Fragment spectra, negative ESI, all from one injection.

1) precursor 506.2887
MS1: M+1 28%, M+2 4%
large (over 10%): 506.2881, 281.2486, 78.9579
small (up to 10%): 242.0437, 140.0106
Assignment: Likely formula C24H46NO8P ([M-H]-, ion C24H45NO8P-). Likely class: Glycerophospholipids. Retention 2.0 min. CE 40.
Chance of each structure for C24H46NO8P [M-H]-: CCCCCCCCC=CCCCCCCCC(=O)OCC(COP(=O)(O)OCCN)OC=O (in silico) 0.15; CCCCCCCCC=CCCCCCCCC(=O)OC(COC=O)COP(=O)(O)OCCN (in silico) 0.08; something else 0.77

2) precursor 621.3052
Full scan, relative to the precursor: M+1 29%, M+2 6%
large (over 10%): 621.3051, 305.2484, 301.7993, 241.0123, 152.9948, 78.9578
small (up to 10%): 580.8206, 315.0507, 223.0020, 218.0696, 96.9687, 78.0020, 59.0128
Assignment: lysophosphatidylinositol; LPI 20:3; C29H51O12P; [M-H]-. Retention 1.1 min. CE 40.

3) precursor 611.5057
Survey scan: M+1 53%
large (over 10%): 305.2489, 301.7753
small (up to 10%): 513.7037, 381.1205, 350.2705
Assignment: The ion is C40H67O4-. Retention 2.9 min. CE 40.

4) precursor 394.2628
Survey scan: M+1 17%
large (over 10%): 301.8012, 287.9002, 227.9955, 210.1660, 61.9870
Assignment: Unassigned. Retention 2.8 min. CE 40.

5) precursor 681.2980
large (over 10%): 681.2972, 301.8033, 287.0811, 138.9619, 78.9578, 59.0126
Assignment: No confident match or formula. Retention 2.8 min. CE 40.

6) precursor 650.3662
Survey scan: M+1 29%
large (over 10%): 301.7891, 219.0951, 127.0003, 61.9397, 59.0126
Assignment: The ion is C29H58NNaO11P-. Another ion of the same compound would help confirm this. Retention 2.5 min. CE 40.

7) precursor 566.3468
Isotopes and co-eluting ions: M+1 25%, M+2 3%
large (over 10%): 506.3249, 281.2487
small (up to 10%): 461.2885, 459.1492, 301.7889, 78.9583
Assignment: LPC 18:1, C26H52NO7P, [M+HCOO]-; lysophosphatidylcholine by its class-specific fragments. Retention 1.7 min. CE 40.

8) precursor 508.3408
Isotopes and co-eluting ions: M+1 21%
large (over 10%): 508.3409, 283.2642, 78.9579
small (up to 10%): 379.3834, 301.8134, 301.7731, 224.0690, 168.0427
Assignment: Likely formula C25H52NO7P ([M-H]-, ion C25H51NO7P-). Likely class: Glycerophospholipids. Retention 2.5 min. CE 40.
Chance of each structure for C25H52NO7P [M-H]-: CCCCCCCCCCCCCCCCCC(=O)OCC(O)COP(=O)(O)OCCN(C)C 0.47; something else 0.53

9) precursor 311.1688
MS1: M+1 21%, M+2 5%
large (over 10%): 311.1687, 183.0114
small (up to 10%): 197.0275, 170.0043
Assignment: Likely formula C17H28O3S ([M-H]-, ion C17H27O3S-). Likely class: Benzene and substituted derivatives. Retention 0.8 min. CE 40.
Chance of each structure for C17H28O3S [M-H]-: 4-undecan-3-ylbenzenesulfonic acid, CCCCCCCCC(CC)c1ccc(S(=O)(=O)O)cc1 0.13; 4-undecan-6-ylbenzenesulfonic acid, CCCCCC(CCCCC)c1ccc(S(=O)(=O)O)cc1 0.11; C11-LAS, CCCCCCC(CCCC)c1ccc(S(=O)(=O)O)cc1 0.07; 4-undecan-2-ylbenzenesulfonic acid, CCCCCCCCCC(C)c1ccc(S(=O)(=O)O)cc1 0.07; something else 0.62

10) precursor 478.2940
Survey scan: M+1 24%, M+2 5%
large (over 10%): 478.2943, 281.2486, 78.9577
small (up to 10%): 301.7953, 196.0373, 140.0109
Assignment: lysophosphatidylethanolamine; LPE 18:1; C23H46NO7P; [M-H]-. Double-bond position and branching are not determined. Retention 1.9 min. CE 40.

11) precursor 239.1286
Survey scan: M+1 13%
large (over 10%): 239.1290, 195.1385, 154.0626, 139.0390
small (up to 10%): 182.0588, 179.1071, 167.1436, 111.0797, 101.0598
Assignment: Likely formula C13H20O4 ([M-H]-, ion C13H19O4-). Retention 0.6 min. CE 40.
Chance of each structure for C13H20O4 [M-H]-: CC(C)CC(=O)C1=C(O)C(CC(C)C)OC1=O 0.07; CC(C)(C)C(=O)C1(O)OC(=O)C=C1C(C)(C)C (in silico) 0.07; something else 0.86

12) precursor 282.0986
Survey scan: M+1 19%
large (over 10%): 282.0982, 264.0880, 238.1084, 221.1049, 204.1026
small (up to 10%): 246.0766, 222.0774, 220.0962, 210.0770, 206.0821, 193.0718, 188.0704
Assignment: Best ion formula, uncertain: C13H16NO6-. Retention 0.5 min. CE 40.

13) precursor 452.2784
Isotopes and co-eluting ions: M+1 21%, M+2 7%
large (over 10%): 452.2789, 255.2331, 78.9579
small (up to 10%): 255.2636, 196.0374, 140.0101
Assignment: lysophosphatidylethanolamine; LPE 16:0; C21H44NO7P; [M-H]-. Retention 1.6 min. CE 40.

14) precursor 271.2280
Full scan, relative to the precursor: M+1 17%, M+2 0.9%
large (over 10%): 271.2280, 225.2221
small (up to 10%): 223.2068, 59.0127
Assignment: The ion is C16H31O3-. Likely class: Fatty Acyls. Retention 1.1 min. CE 40.

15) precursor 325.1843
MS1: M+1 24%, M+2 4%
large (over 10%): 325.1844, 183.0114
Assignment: Likely formula C18H30O3S ([M-H]-, ion C18H29O3S-). Likely class: Benzene and substituted derivatives. Retention 1.0 min. CE 40.
Chance of each structure for C18H30O3S [M-H]-: 4-dodecan-6-ylbenzenesulfonic acid, CCCCCCC(CCCCC)c1ccc(S(=O)(=O)O)cc1 0.24; 4-dodecan-3-ylbenzenesulfonic acid, CCCCCCCCCC(CC)c1ccc(S(=O)(=O)O)cc1 0.13; 4-dodecan-5-ylbenzenesulfonic acid, CCCCCCCC(CCCC)c1ccc(S(=O)(=O)O)cc1 0.11; Dodecylbenzenesulfonic acid, CCCCCCCCCCCCc1ccc(S(=O)(=O)O)cc1 0.05; 4-dodecan-4-ylbenzenesulfonic acid, CCCCCCCCC(CCC)c1ccc(S(=O)(=O)O)cc1 0.04; something else 0.43

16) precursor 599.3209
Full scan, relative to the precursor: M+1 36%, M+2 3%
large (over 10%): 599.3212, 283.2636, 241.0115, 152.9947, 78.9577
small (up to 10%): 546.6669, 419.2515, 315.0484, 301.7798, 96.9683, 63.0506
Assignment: Lipid: LPI 18:0 (C27H53O12P, [M-H]-). Retention 1.6 min. CE 40.

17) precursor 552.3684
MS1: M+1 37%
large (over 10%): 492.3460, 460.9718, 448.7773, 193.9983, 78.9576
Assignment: The ion is C27H55NO8P-. Retention 2.1 min. CE 40.

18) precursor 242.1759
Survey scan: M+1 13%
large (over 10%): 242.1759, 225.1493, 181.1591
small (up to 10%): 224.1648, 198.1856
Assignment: Likely formula C13H25NO3 ([M-H]-, ion C13H24NO3-). Likely class: Fatty Acyls. Retention 0.5 min. CE 40.
Chance of each structure for C13H25NO3 [M-H]-: 13-amino-13-oxotridecanoic acid, NC(=O)CCCCCCCCCCCC(=O)O (in silico) 0.17; something else 0.83

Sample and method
Organism or sample type: Homo sapiens; Rickettsia parkeri
Acquired on: Thermo Q Exactive HF hybrid Orbitrap
Time: 4 days
Material: A549 cells
Treatment: Rickettsia parkeri infection
Strain: A549
Project: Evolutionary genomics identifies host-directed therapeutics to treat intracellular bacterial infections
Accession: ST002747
